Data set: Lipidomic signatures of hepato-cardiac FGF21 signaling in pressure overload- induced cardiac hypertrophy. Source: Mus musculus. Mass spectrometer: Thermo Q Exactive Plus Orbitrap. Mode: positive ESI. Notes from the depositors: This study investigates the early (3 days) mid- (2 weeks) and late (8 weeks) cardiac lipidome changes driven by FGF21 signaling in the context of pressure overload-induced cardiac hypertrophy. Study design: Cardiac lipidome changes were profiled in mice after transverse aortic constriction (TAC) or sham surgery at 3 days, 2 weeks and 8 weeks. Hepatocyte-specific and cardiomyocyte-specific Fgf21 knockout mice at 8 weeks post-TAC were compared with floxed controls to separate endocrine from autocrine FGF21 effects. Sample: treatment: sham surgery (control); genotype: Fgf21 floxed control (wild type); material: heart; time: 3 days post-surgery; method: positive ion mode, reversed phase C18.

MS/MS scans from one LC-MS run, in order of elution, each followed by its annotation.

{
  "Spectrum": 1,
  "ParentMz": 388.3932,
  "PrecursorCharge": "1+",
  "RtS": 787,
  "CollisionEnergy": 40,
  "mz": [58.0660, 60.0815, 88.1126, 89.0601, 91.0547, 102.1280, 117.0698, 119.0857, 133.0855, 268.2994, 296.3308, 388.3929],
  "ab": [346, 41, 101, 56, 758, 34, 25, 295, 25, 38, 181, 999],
  "annotation": ["C3H8N+", "C3H10N+", "C5H14N+", "", "C7H7+", "C6H16N+", "", "C9H11+", "", "C18H38N+", "C20H42N+ (C7H8 lost)", "C27H50N+ precursor"]
}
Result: The ion is C27H50N+.

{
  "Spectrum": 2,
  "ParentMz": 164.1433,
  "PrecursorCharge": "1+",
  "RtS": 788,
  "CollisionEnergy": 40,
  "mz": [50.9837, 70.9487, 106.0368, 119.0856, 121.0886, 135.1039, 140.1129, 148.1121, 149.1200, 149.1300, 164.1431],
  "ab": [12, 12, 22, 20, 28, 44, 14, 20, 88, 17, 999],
  "annotation": ["", "", "", "C9H11+ (C2H7N lost)", "C8H11N+•", "C9H13N+•", "", "C10H14N+ (CH4 lost)", "C10H15N+•", "", "C11H18N+ precursor"]
}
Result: Ion C11H18N+, likely [M+H]+ of C11H17N; structure open.

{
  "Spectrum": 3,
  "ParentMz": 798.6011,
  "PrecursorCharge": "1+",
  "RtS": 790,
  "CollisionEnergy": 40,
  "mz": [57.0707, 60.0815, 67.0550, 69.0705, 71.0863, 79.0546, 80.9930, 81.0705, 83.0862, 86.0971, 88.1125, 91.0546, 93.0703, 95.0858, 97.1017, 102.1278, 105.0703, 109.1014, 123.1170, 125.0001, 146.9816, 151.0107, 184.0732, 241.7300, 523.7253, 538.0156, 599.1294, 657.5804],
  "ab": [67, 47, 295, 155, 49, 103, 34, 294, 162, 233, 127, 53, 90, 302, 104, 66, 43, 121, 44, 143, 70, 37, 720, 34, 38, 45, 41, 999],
  "annotation": ["C4H9+", "C3H10N+", "C5H7+", "C5H9+", "C5H11+", "C6H7+", "", "C6H9+", "C6H11+", "C5H12N+", "C5H14N+", "C7H7+", "C7H9+", "C7H11+", "C7H13+", "C6H16N+", "C8H9+", "C8H13+", "C9H15+", "C2H6O4P+", "", "", "C5H15NO4P+", "", "", "", "", "C43H77O4+"]
}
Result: The ion is C45H85NO8P+.

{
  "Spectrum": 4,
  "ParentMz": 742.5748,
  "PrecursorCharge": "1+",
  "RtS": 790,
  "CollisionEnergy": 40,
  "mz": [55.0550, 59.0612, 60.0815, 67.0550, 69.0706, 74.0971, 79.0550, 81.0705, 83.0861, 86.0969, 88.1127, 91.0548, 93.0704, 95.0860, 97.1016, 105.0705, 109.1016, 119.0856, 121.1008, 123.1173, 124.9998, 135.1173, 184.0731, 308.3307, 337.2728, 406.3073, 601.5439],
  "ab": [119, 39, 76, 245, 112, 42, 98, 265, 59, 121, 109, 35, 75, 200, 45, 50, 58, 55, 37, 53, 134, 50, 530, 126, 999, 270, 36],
  "annotation": ["C4H7+", "", "C3H10N+", "C5H7+", "C5H9+", "C4H12N+", "C6H7+", "C6H9+", "C6H11+", "C5H12N+", "C5H14N+", "", "C7H9+", "C7H11+", "C7H13+", "C8H9+", "C8H13+", "C9H11+", "", "C9H15+", "C2H6O4P+", "C10H15+", "C5H15NO4P+", "C21H42N+", "C21H37O3+", "C21H45NO4P+", ""]
}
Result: ether phosphatidylcholine; PC O-34:3; C42H80NO7P; [M+H]+.

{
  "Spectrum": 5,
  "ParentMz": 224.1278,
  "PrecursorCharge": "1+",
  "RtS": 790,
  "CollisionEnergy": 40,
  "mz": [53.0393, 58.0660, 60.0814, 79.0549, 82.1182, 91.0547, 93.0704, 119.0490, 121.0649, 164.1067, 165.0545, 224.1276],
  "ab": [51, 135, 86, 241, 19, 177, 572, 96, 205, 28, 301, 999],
  "annotation": ["C4H5+", "C3H8N+", "C3H10N+", "C6H7+", "", "C7H7+", "C7H9+", "C8H7O+", "C8H9O+", "C10H14NO+ (C2H4O2 lost)", "C9H9O3+ (C3H9N lost)", "C12H18NO3+ precursor"]
}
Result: The ion is C12H18NO3+.
Possible structures for C12H18NO3 [M]+ (probability): tyrosine betaine, C[N+](C)(C)C(Cc1ccc(O)cc1)C(=O)O: 0.10 | C[N+](C)(C)CC(OC(=O)O)c1ccccc1 (in silico): 0.05 | other: 0.85

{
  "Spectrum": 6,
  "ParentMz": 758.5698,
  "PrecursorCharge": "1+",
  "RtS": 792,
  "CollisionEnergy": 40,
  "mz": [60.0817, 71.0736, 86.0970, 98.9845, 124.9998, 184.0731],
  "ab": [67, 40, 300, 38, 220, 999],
  "annotation": ["C3H10N+", "", "C5H12N+", "", "C2H6O4P+", "C5H15NO4P+"]
}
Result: [M+H]+ of PC 34:2, C42H80NO8P (rule-based lipid annotation). Only the total of carbons and double bonds is known.

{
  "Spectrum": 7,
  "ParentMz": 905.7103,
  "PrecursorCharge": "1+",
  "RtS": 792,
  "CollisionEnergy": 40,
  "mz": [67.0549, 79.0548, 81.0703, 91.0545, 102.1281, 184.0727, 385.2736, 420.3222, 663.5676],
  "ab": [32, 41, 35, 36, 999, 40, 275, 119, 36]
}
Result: Unassigned.

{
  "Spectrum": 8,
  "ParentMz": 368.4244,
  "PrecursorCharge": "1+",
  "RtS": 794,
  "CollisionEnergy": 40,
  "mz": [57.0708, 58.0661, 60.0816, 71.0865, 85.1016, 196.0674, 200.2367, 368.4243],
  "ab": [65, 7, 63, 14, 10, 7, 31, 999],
  "annotation": ["C4H9+", "C3H8N+", "C3H10N+", "C5H11+", "C6H13+", "", "C13H30N+", "C25H54N+ precursor"]
}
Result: The ion is C25H54N+.
